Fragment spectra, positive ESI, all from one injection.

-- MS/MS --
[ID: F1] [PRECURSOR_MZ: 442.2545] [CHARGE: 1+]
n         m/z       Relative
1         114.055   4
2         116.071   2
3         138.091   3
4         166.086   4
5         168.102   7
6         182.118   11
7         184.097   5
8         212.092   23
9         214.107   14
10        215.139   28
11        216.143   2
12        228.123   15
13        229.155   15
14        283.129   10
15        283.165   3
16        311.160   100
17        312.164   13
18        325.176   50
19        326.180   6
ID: Likely formula C21H35N3O7 ([M+H]+, ion C21H36N3O7+). Likely class: Carboxylic acids and derivatives. Retention 242 s.
Peaks: 168.102 C9H14NO2+; 182.118 C10H16NO2+; 184.097 C9H14NO3+; 212.092 C10H14NO4+; 214.107 C10H16NO4+; 215.139 C10H19N2O3+; 228.123 C11H18NO4+; 229.155 C11H21N2O3+; 283.129 C13H19N2O5+; 311.160 C15H23N2O5+; 325.176 C16H25N2O5+

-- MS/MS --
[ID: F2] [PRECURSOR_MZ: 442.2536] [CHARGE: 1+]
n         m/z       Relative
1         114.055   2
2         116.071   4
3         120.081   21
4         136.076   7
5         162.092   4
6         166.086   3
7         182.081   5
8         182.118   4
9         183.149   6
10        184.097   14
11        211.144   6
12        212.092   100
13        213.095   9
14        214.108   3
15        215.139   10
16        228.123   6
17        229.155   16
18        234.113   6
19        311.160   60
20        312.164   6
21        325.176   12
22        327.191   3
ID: Likely formula C21H35N3O7 ([M+H]+, ion C21H36N3O7+). Retention 210 s.
Peaks: 116.071 C5H10NO2+; 136.076 C8H10NO+; 182.081 C9H12NO3+; 182.118 C10H16NO2+; 183.149 C10H19N2O+; 184.097 C9H14NO3+; 211.144 C11H19N2O2+; 212.092 C10H14NO4+; 215.139 C10H19N2O3+; 228.123 C11H18NO4+; 229.155 C11H21N2O3+; 234.113 C13H16NO3+; 311.160 C15H23N2O5+; 325.176 C16H25N2O5+

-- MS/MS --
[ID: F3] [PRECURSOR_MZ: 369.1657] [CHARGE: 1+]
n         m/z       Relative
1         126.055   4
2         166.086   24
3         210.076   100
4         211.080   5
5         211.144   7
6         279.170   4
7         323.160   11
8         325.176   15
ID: Likely formula C17H24N2O7 ([M+H]+, ion C17H25N2O7+). Likely class: Carboxylic acids and derivatives. Retention 224 s.
Peaks: 166.086 C9H12NO2+; 210.076 C10H12NO4+; 211.144 C11H19N2O2+; 279.170 C15H23N2O3+; 323.160 C16H23N2O5+; 325.176 C16H25N2O5+

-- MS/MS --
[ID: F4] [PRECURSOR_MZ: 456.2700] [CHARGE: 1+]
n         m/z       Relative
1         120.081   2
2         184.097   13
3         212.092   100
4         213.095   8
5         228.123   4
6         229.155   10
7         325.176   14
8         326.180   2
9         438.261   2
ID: Likely formula C22H37N3O7 ([M+H]+, ion C22H38N3O7+). Retention 252 s.
Peaks: 184.097 C9H14NO3+; 212.092 C10H14NO4+; 228.123 C11H18NO4+; 229.155 C11H21N2O3+; 325.176 C16H25N2O5+

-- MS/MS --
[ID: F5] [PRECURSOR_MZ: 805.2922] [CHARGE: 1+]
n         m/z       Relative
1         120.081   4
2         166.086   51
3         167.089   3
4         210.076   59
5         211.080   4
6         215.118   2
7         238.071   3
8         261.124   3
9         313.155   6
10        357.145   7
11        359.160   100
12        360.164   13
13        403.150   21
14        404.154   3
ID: No annotation. Retention 208 s.

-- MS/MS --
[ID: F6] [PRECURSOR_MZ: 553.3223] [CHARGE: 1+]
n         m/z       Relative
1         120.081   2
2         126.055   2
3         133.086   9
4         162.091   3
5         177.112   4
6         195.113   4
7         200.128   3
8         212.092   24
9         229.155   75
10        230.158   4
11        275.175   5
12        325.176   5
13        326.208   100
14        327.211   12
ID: Likely formula C27H44N4O8 ([M+H]+, ion C27H45N4O8+). Likely class: Polypeptides. Retention 258 s.
Peaks: 212.092 C10H14NO4+; 229.155 C11H21N2O3+; 275.175 C16H23N2O2+; 325.176 C16H25N2O5+; 326.208 C16H28N3O4+

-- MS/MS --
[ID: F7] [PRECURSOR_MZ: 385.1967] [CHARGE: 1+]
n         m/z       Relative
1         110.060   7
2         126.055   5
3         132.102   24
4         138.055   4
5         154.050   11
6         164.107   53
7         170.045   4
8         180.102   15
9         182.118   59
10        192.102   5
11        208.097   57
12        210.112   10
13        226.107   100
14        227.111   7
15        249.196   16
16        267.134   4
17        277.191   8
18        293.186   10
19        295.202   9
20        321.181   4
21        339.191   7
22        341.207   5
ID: Likely formula C18H28N2O7 ([M+H]+, ion C18H29N2O7+). Likely class: Carboxylic acids and derivatives. Retention 244 s.
Peaks: 110.060 C6H8NO+; 126.055 C6H8NO2+; 132.102 C6H14NO2+; 138.055 C7H8NO2+; 154.050 C7H8NO3+; 164.107 C10H14NO+; 180.102 C10H14NO2+; 182.118 C10H16NO2+; 192.102 C11H14NO2+; 208.097 C11H14NO3+; 210.112 C11H16NO3+; 226.107 C11H16NO4+; 249.196 C15H25N2O+; 267.134 C13H19N2O4+; 277.191 C16H25N2O2+; 293.186 C16H25N2O3+; 295.202 C16H27N2O3+; 339.191 C17H27N2O5+; 341.207 C17H29N2O5+

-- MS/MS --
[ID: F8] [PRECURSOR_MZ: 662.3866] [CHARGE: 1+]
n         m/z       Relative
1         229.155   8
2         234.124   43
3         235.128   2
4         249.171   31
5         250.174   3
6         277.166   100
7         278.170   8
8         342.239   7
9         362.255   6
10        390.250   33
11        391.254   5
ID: Unassigned. Retention 233 s.

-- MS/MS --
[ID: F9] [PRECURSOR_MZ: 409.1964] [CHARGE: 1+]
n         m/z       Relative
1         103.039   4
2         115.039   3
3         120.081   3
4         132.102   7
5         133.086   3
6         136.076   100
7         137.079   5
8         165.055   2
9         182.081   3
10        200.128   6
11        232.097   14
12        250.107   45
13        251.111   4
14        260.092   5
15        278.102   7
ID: Likely formula C20H28N2O7 ([M+H]+, ion C20H29N2O7+). Likely class: Carboxylic acids and derivatives. Retention 208 s.
Peaks: 132.102 C6H14NO2+; 136.076 C8H10NO+; 200.128 C10H18NO3+; 232.097 C13H14NO3+; 250.107 C13H16NO4+; 260.092 C14H14NO4+; 278.102 C14H16NO5+

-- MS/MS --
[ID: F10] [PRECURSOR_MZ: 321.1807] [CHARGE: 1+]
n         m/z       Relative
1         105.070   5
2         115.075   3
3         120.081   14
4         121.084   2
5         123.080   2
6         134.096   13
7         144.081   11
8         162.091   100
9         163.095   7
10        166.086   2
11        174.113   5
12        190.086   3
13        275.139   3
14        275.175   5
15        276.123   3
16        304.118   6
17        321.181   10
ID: The ion is C17H25N2O4+. Likely class: Carboxylic acids and derivatives. Retention 215 s.
Peaks: 105.070 C8H9+; 134.096 C9H12N+; 144.081 C10H10N+; 162.091 C10H12NO+; 174.113 C8H16NO3+; 275.175 C16H23N2O2+; 321.181 precursor

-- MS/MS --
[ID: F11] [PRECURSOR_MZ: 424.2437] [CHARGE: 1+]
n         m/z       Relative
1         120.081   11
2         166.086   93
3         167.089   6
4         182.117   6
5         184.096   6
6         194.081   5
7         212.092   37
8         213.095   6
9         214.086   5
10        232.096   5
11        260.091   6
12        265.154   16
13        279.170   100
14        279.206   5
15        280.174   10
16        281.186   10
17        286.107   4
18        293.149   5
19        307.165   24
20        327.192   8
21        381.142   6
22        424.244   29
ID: The ion is C21H34N3O6+. Retention 220 s.
Peaks: 166.086 C9H12NO2+; 182.117 C10H16NO2+; 184.096 C9H14NO3+; 194.081 C10H12NO3+; 212.092 C10H14NO4+; 214.086 C13H12NO2+; 232.096 C13H14NO3+; 265.154 C14H21N2O3+; 279.170 C15H23N2O3+; 279.206 C16H27N2O2+; 281.186 C15H25N2O3+; 293.149 C15H21N2O4+; 307.165 C16H23N2O4+; 327.192 C16H27N2O5+; 424.244 precursor

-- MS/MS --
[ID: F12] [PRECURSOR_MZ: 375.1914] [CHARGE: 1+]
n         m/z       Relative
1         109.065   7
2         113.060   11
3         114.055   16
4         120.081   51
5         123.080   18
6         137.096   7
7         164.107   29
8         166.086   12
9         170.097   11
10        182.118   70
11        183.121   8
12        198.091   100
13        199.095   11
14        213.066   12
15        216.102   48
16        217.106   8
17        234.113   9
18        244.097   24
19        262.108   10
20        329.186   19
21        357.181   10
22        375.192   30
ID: Likely formula C20H26N2O5 ([M+H]+, ion C20H27N2O5+). Retention 261 s.
Peaks: 109.065 C7H9O+; 113.060 C6H9O2+; 114.055 C5H8NO2+; 123.080 C8H11O+; 137.096 C9H13O+; 164.107 C10H14NO+; 166.086 C9H12NO2+; 170.097 C12H12N+; 182.118 C10H16NO2+; 198.091 C13H12NO+; 213.066 C12H9N2O2+; 216.102 C13H14NO2+; 234.113 C13H16NO3+; 244.097 C14H14NO3+; 262.108 C14H16NO4+; 329.186 C19H25N2O3+; 357.181 C20H25N2O4+; 375.192 precursor

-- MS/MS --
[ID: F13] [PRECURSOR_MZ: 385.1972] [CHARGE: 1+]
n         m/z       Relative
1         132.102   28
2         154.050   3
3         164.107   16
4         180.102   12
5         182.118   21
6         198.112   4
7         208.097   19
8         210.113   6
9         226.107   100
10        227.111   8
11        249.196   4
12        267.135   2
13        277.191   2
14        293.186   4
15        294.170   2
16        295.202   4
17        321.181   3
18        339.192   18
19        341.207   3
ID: Likely formula C18H28N2O7 ([M+H]+, ion C18H29N2O7+). Likely class: Carboxylic acids and derivatives. Retention 271 s.
Peaks: 132.102 C6H14NO2+; 164.107 C10H14NO+; 180.102 C10H14NO2+; 182.118 C10H16NO2+; 208.097 C11H14NO3+; 210.113 C11H16NO3+; 226.107 C11H16NO4+; 249.196 C15H25N2O+; 295.202 C16H27N2O3+; 339.192 C17H27N2O5+

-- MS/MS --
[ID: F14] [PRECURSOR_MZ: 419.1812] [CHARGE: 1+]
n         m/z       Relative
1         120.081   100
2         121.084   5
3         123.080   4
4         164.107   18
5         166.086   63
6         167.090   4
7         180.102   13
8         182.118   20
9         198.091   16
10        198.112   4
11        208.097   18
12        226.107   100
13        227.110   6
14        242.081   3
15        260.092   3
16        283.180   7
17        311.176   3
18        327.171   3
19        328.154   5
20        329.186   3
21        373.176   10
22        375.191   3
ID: Likely formula C21H26N2O7 ([M+H]+, ion C21H27N2O7+). Likely class: Carboxylic acids and derivatives. Retention 286 s.
Peaks: 164.107 C10H14NO+; 166.086 C9H12NO2+; 180.102 C10H14NO2+; 182.118 C10H16NO2+; 198.091 C13H12NO+; 208.097 C11H14NO3+; 226.107 C11H16NO4+; 283.180 C18H23N2O+; 328.154 C19H22NO4+; 373.176 C20H25N2O5+

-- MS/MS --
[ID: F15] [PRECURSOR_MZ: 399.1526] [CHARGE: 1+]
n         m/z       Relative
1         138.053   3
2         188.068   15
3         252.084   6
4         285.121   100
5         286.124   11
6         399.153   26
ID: Likely formula C19H24N2O6 ([M+Na]+, ion C19H24N2NaO6+). Retention 221 s.
Peaks: 188.068 C9H11NNaO2+; 252.084 C10H15NNaO5+; 285.121 C14H18N2NaO3+; 399.153 precursor

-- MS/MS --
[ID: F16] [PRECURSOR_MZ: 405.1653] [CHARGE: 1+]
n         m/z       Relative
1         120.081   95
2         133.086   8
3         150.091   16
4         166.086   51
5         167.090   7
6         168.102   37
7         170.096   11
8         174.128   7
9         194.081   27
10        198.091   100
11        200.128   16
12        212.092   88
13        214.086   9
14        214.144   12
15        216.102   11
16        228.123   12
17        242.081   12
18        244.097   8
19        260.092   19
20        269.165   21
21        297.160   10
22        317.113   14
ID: Likely formula C20H24N2O7 ([M+H]+, ion C20H25N2O7+). Likely class: Carboxylic acids and derivatives. Retention 233 s.
Peaks: 133.086 C6H13O3+; 150.091 C9H12NO+; 166.086 C9H12NO2+; 168.102 C9H14NO2+; 170.096 C12H12N+; 174.128 C12H16N+; 194.081 C10H12NO3+; 198.091 C13H12NO+; 200.128 C10H18NO3+; 212.092 C10H14NO4+; 214.086 C13H12NO2+; 214.144 C11H20NO3+; 216.102 C13H14NO2+; 228.123 C11H18NO4+; 242.081 C14H12NO3+; 244.097 C14H14NO3+; 260.092 C14H14NO4+; 269.165 C17H21N2O+; 297.160 C18H21N2O2+; 317.113 C16H17N2O5+

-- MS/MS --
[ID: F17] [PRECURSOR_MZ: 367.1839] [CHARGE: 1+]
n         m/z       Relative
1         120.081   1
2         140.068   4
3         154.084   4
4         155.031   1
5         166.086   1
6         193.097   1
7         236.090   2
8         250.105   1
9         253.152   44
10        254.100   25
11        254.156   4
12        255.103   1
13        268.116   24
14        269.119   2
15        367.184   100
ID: Likely formula C16H28N2O6 ([M+Na]+, ion C16H28N2NaO6+). Likely class: Carboxylic acids and derivatives. Retention 207 s.
Peaks: 140.068 C5H11NNaO2+; 154.084 C6H13NNaO2+; 253.152 C11H22N2NaO3+; 254.100 C10H17NNaO5+; 268.116 C11H19NNaO5+; 367.184 precursor
Candidates for C16H28N2O6 [M+Na]+, with the chance of each: CC(C)CC(NC(=O)CCCC(=O)O)C(=O)NC(C(=O)O)C(C)C (in silico): 0.07; CC(C)CC(NC(=O)C(NC(=O)CCCC(=O)O)C(C)C)C(=O)O (in silico): 0.03; something else: 0.90

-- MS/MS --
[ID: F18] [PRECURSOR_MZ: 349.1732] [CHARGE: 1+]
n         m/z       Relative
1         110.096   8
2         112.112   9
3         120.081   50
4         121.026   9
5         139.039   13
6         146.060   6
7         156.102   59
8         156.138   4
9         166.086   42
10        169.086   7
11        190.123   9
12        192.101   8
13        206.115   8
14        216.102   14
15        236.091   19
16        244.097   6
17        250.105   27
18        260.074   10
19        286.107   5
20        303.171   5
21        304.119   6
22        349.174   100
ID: The ion is C16H26N2NaO5+. Another ion of the same compound would help confirm this. Retention 208 s.
Peaks: 110.096 C7H12N+; 112.112 C7H14N+; 121.026 C5H6NaO2+; 139.039 C7H7O3+; 146.060 C9H8NO+; 156.102 C8H14NO2+; 156.138 C9H18NO+; 166.086 C9H12NO2+; 169.086 C9H13O3+; 190.123 C12H16NO+; 206.115 C10H17NNaO2+; 216.102 C13H14NO2+; 236.091 C10H15NNaO4+; 244.097 C14H14NO3+; 250.105 C11H17NNaO4+; 349.174 precursor

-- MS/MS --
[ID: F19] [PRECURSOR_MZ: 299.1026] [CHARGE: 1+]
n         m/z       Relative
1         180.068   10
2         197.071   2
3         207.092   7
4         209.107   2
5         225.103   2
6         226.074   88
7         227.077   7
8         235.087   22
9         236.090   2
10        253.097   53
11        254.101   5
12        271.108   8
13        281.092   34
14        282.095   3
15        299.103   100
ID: Likely formula C16H14N2O4 ([M+H]+, ion C16H15N2O4+). Likely class: Harmala alkaloids. Retention 251 s.
Peaks: 180.068 C12H8N2+•; 207.092 C14H11N2+; 226.074 C13H10N2O2+•; 235.087 C15H11N2O+; 253.097 C15H13N2O2+; 271.108 C15H15N2O3+; 281.092 C16H13N2O3+; 299.103 precursor
Candidates for C16H14N2O4 [M+H]+, with the chance of each: CC(Cc1nc(C(=O)O)cc2c1[nH]c1ccccc12)C(=O)O (in silico): 0.15; O=C(O)CCCc1nc(C(=O)O)cc2c1[nH]c1ccccc12 (in silico): 0.03; something else: 0.82

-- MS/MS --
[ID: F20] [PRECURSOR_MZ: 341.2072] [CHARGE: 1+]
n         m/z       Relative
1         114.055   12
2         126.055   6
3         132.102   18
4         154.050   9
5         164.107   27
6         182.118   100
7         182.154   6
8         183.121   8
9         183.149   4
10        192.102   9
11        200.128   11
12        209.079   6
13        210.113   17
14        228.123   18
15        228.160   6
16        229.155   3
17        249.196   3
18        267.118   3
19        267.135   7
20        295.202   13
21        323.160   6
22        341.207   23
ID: Likely formula C17H28N2O5 ([M+H]+, ion C17H29N2O5+). Likely class: Carboxylic acids and derivatives. Retention 243 s.
Peaks: 114.055 C5H8NO2+; 126.055 C6H8NO2+; 132.102 C6H14NO2+; 154.050 C7H8NO3+; 164.107 C10H14NO+; 182.118 C10H16NO2+; 182.154 C11H20NO+; 183.149 C10H19N2O+; 192.102 C11H14NO2+; 200.128 C10H18NO3+; 210.113 C11H16NO3+; 228.123 C11H18NO4+; 228.160 C12H22NO3+; 267.135 C13H19N2O4+; 295.202 C16H27N2O3+; 341.207 precursor

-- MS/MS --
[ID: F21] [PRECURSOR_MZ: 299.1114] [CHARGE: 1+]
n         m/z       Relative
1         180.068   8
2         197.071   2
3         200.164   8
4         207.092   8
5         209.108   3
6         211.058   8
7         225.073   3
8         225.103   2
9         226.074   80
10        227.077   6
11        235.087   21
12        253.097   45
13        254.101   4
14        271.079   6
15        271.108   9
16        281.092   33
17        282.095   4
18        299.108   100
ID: Not annotated. Retention 256 s.

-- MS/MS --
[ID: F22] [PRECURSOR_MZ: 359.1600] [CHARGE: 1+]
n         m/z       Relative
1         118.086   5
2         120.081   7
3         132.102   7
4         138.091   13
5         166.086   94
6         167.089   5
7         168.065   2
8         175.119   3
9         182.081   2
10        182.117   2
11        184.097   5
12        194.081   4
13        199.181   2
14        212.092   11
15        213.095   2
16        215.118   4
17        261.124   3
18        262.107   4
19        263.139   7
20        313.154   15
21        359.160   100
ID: Ion formula probably C19H23N2O5+. Retention 213 s.
Peaks: 118.086 C5H12NO2+; 132.102 C6H14NO2+; 138.091 C8H12NO+; 166.086 C9H12NO2+; 184.097 C9H14NO3+; 194.081 C10H12NO3+; 212.092 C10H14NO4+; 215.118 C13H15N2O+; 263.139 C14H19N2O3+; 313.154 C18H21N2O3+; 359.160 precursor

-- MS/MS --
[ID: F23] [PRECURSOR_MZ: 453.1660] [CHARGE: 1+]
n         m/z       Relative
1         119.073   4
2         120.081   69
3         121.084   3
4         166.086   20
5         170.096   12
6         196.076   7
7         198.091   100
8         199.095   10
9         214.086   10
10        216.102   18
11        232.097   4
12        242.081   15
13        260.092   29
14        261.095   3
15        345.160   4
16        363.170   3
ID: Likely formula C24H24N2O7 ([M+H]+, ion C24H25N2O7+). Likely class: Carboxylic acids and derivatives. Retention 275 s.
Peaks: 166.086 C9H12NO2+; 170.096 C12H12N+; 196.076 C13H10NO+; 198.091 C13H12NO+; 214.086 C13H12NO2+; 216.102 C13H14NO2+; 232.097 C13H14NO3+; 242.081 C14H12NO3+; 260.092 C14H14NO4+

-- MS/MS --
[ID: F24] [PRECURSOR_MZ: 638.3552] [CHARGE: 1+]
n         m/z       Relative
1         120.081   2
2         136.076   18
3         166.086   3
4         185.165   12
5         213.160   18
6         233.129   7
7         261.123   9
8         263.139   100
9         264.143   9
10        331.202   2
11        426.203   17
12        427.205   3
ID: Likely formula C34H47N5O7 ([M+H]+, ion C34H48N5O7+). Likely class: Polypeptides. Retention 225 s.
Peaks: 136.076 C8H10NO+; 185.165 C10H21N2O+; 213.160 C11H21N2O2+; 233.129 C13H17N2O2+; 261.123 C14H17N2O3+; 263.139 C14H19N2O3+; 426.203 C23H28N3O5+

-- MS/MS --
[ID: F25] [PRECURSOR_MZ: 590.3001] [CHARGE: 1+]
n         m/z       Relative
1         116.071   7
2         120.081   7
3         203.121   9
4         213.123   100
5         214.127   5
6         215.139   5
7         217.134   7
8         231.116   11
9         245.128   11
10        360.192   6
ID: Likely formula C29H43N5O6S ([M+H]+, ion C29H44N5O6S+). Likely class: Polypeptides. Retention 211 s.
Peaks: 116.071 C5H10NO2+; 203.121 C9H19N2OS+; 213.123 C10H17N2O3+; 215.139 C10H19N2O3+; 217.134 C13H17N2O+; 245.128 C14H17N2O2+
Candidates for C29H43N5O6S [M+H]+, with the chance of each: CSCCC(NC(=O)C(N)C(C)C)C(=O)NC(Cc1ccccc1)C(=O)N1CCCC1C(=O)N1CCCC1C(=O)O (in silico): 0.20; something else: 0.80

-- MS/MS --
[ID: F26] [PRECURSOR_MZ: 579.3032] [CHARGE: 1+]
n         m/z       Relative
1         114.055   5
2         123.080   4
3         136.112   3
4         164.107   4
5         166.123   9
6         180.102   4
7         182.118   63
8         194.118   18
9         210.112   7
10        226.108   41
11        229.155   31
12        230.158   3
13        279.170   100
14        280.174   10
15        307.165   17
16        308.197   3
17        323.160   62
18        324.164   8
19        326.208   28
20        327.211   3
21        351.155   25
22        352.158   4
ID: Likely formula C28H42N4O9 ([M+H]+, ion C28H43N4O9+). Retention 257 s.
Peaks: 114.055 C5H8NO2+; 164.107 C10H14NO+; 166.123 C10H16NO+; 180.102 C10H14NO2+; 182.118 C10H16NO2+; 194.118 C11H16NO2+; 210.112 C11H16NO3+; 226.108 C11H16NO4+; 229.155 C11H21N2O3+; 279.170 C15H23N2O3+; 307.165 C16H23N2O4+; 323.160 C16H23N2O5+; 326.208 C16H28N3O4+; 351.155 C17H23N2O6+

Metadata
Species: Paenibacillus sp. OV031
Mass spectrometer: Q Exactive
Preparation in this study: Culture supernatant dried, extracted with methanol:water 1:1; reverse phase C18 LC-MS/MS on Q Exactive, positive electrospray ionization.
This injection: material: culture supernatant; medium: R2A; strain: Paenibacillus sp. OV031; extract: methanol-water (1:1); method: C18 reverse phase, positive mode, Q Exactive
Project: Populus trees 153 microbial isolates
MassIVE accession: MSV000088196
